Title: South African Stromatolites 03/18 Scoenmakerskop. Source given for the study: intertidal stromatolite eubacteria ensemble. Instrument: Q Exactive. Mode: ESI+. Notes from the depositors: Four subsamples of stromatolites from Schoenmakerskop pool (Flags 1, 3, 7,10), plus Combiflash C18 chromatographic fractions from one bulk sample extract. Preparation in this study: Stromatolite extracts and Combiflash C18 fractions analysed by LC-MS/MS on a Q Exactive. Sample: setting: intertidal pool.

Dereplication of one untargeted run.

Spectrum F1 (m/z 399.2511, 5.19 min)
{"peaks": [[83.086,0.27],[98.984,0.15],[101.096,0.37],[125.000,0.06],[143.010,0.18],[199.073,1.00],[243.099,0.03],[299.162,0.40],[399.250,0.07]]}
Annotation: [M+H]+, C18H39O7P, CCCCOCCOP(=O)(OCCOCCCC)OCCOCCCC, Tri(butoxyethyl)phosphate [level 2]. Belongs to Organic phosphoric acids and derivatives.
Peaks:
- 399.250 precursor
- 299.162 C12H28O6P+ (*OP(=O)(OCCOCCCC)OCCOCCCC)
- 243.099 C8H20O6P+ (loss of C10H20O)
- 199.073 C6H16O5P+
- 143.010 C2H8O5P+
- 125.000 C2H6O4P+
- 101.096 C6H13O+ (*CCOCCCC)
- 98.984 H4O4P+
- 83.086 C6H11+

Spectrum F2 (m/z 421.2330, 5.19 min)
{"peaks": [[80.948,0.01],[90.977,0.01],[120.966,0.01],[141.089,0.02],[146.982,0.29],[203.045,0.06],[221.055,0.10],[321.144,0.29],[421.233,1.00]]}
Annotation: C18H39NaO7P+; most likely C18H39O7P as [M+Na]+. No structure assigned. Likely class: Organic phosphoric acids and derivatives. (p = 1.00).
Peaks:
- 421.233 precursor
- 321.144 C12H27NaO6P+ (loss of C6H12O)
- 221.055 C6H15NaO5P+
- 203.045 C6H13NaO4P+
- 146.982 C2H5NaO4P+
- 141.089 C6H14NaO2+
Structure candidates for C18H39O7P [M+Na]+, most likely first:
- 14% Tri(butoxyethyl)phosphate, CCCCOCCOP(=O)(OCCOCCCC)OCCOCCCC
- 86% none of these

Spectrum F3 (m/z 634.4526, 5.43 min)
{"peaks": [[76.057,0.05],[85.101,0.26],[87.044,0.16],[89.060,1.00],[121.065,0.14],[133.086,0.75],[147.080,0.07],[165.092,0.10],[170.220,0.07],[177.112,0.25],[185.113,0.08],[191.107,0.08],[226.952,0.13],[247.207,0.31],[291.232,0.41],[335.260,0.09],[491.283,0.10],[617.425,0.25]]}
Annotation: Formula C33H60O10, ion [M+NH4]+. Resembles Nonoxynol-9 (CCCCCCCCCc1ccc(OCCOCCOCCOCCOCCOCCOCCOCCOCCO)cc1) but not peak for peak; possibly an isomer. (Benzenoids / Phenol ethers).
Peaks:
- 617.425 C33H61O10+ (loss of NH3)
- 291.232 C19H31O2+
- 247.207 C17H27O+
- 191.107 C12H15O2+
- 177.112 C8H17O4+
- 165.092 C10H13O2+
- 147.080 C10H11O+
- 133.086 C6H13O3+
- 121.065 C8H9O+
- 89.060 C4H9O2+
- 87.044 C4H7O2+
- 85.101 C6H13+

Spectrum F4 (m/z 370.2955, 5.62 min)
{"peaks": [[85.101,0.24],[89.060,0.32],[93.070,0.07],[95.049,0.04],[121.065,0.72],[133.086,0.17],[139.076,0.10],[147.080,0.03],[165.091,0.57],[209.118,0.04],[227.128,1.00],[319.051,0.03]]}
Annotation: C21H40NO4+; most likely C21H36O4 as [M+NH4]+. No structure assigned. Likely class: Phenol ethers. (p = 0.99).
Peaks:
- 227.128 C12H19O4+ (loss of C9H21N)
- 165.091 C10H13O2+
- 139.076 C8H11O2+
- 121.065 C8H9O+
- 95.049 C6H7O+
- 93.070 C7H9+
- 85.101 C6H13+
Structure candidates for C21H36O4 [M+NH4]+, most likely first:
- 29% CCCCCCC(C)(C)c1ccc(OCCOCCOCCO)cc1
- 71% none of these

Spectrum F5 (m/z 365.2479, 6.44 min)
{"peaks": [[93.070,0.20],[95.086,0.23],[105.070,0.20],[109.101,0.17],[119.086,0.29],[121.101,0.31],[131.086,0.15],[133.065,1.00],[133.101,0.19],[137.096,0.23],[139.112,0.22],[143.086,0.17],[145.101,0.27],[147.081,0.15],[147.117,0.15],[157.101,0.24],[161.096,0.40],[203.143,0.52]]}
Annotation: C25H33O2+; most likely C25H32O2 as [M+H]+. No structure assigned. Likely class: Prenol lipids. (p = 0.99).
Peaks:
- 203.143 C14H19O+ (loss of C11H14O)
- 161.096 C11H13O+
- 157.101 C12H13+
- 147.117 C11H15+
- 147.081 C10H11O+
- 145.101 C11H13+
- 143.086 C11H11+
- 139.112 C9H15O+
- 137.096 C9H13O+
- 133.101 C10H13+
- 133.065 C9H9O+
- 131.086 C10H11+
- 121.101 C9H13+
- 119.086 C9H11+
- 109.101 C8H13+
- 105.070 C8H9+
- 95.086 C7H11+
- 93.070 C7H9+
Structure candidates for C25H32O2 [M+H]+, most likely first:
- 9% CC(C=O)=CC=CC=C(C)C=CC=C(C)C=CC1=C(C)C(=O)CCC1(C)C (in silico)
- 4% CC(C=CC1=C(O)CCCC1(C)C)=CC=CC(C)=Cc1ccc(O)c(C)c1
- 87% none of these

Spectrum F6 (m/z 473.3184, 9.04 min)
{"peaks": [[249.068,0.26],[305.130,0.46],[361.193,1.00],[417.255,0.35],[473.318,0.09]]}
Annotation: C29H46O3P+; most likely C29H45O3P as [M+H]+. No structure assigned. Likely class: Benzene and substituted derivatives. (p = 0.92).
Peaks:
- 473.318 precursor
- 417.255 C25H38O3P+ (loss of C4H8)
- 361.193 C21H30O3P+ (loss of C8H16)
- 305.130 C17H22O3P+ (loss of C12H24)
- 249.068 C13H14O3P+
Structure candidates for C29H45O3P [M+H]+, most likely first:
- 25% CC(C)(C)c1ccc(OP(C)(=O)Oc2ccc(C(C)(C)C)cc2C(C)(C)C)c(C(C)(C)C)c1
- 14% bis(2,4-ditert-butylphenyl) methyl phosphite, COP(Oc1ccc(C(C)(C)C)cc1C(C)(C)C)Oc1ccc(C(C)(C)C)cc1C(C)(C)C
- 11% Cc1cc(C(C)(C)C)c(OP(O)Oc2ccc(C(C)(C)C)cc2C(C)(C)C)c(C(C)(C)C)c1
- 50% none of these

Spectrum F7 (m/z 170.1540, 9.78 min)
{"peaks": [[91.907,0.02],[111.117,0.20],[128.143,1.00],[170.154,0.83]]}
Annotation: C10H20NO+; most likely C10H19NO as [M+H]+. No structure assigned. (p = 0.92).
Peaks:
- 170.154 precursor
- 128.143 C8H18N+ (loss of C2H2O)
- 111.117 C8H15+ (loss of C2H5NO)

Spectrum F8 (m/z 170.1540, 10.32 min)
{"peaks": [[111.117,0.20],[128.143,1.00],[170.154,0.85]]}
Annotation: C10H20NO+; most likely C10H19NO as [M+H]+. No structure assigned. (p = 0.94).
Peaks:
- 170.154 precursor
- 128.143 C8H18N+ (loss of C2H2O)
- 111.117 C8H15+ (loss of C2H5NO)

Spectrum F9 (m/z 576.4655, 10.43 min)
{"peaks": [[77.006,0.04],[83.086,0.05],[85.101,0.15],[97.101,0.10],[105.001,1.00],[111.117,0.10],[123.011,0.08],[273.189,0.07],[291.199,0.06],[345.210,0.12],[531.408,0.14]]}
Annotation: C32H66NO5S+; most likely C32H62O5S as [M+NH4]+. No structure assigned. Likely class: Carboxylic acids and derivatives. (p = 0.95).
Peaks:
- 531.408 C30H59O5S+ (loss of C2H7N)
- 291.199 C15H31O3S+
- 273.189 C15H29O2S+
- 123.011 C3H7O3S+
- 111.117 C8H15+
- 105.001 C3H5O2S+
- 97.101 C7H13+
- 85.101 C6H13+
- 83.086 C6H11+

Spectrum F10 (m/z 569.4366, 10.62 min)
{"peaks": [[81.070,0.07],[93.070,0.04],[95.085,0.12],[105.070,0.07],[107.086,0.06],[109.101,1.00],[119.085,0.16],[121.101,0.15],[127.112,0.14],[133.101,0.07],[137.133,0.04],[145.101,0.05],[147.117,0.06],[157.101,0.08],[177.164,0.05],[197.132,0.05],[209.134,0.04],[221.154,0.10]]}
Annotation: Ion formula C40H57O2+; adduct and structure open. Likely class: Prenol lipids. (p = 1.00).
Peaks:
- 221.154 C14H21O2+
- 197.132 C15H17+
- 177.164 C13H21+
- 157.101 C12H13+
- 147.117 C11H15+
- 145.101 C11H13+
- 137.133 C10H17+
- 133.101 C10H13+
- 127.112 C8H15O+
- 121.101 C9H13+
- 119.085 C9H11+
- 109.101 C8H13+
- 107.086 C8H11+
- 105.070 C8H9+
- 95.085 C7H11+
- 93.070 C7H9+
- 81.070 C6H9+

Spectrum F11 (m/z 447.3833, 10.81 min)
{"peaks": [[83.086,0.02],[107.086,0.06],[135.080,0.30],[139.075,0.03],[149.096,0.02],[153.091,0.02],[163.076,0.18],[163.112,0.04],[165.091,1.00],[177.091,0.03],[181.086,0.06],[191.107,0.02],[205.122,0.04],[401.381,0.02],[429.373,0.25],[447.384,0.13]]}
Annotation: Ion formula C29H51O3+; adduct and structure open. Likely class: Prenol lipids. (p = 1.00).
Peaks:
- 447.384 precursor
- 429.373 C29H49O2+ (loss of H2O)
- 181.086 C10H13O3+
- 165.091 C10H13O2+
- 163.076 C10H11O2+
- 135.080 C9H11O+
- 107.086 C8H11+

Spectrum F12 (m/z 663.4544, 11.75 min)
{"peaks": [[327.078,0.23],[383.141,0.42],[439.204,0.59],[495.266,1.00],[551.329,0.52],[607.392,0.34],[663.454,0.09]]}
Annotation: Tris(2,4-di-tert-butylphenyl)phosphate, C42H63O4P, [M+H]+, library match (level 2). SMILES CC(C)(C)c1ccc(OP(=O)(Oc2ccc(C(C)(C)C)cc2C(C)(C)C)Oc2ccc(C(C)(C)C)cc2C(C)(C)C)c(C(C)(C)C)c1. Class: Organic acids and derivatives > Organic phosphoric acids and derivatives.
Peaks:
- 663.454 precursor
- 607.392 C38H56O4P+ (loss of C4H8)
- 551.329 C34H48O4P+ (loss of C8H16)
- 495.266 C30H40O4P+ (loss of C12H24)
- 439.204 C26H32O4P+
- 383.141 C22H24O4P+
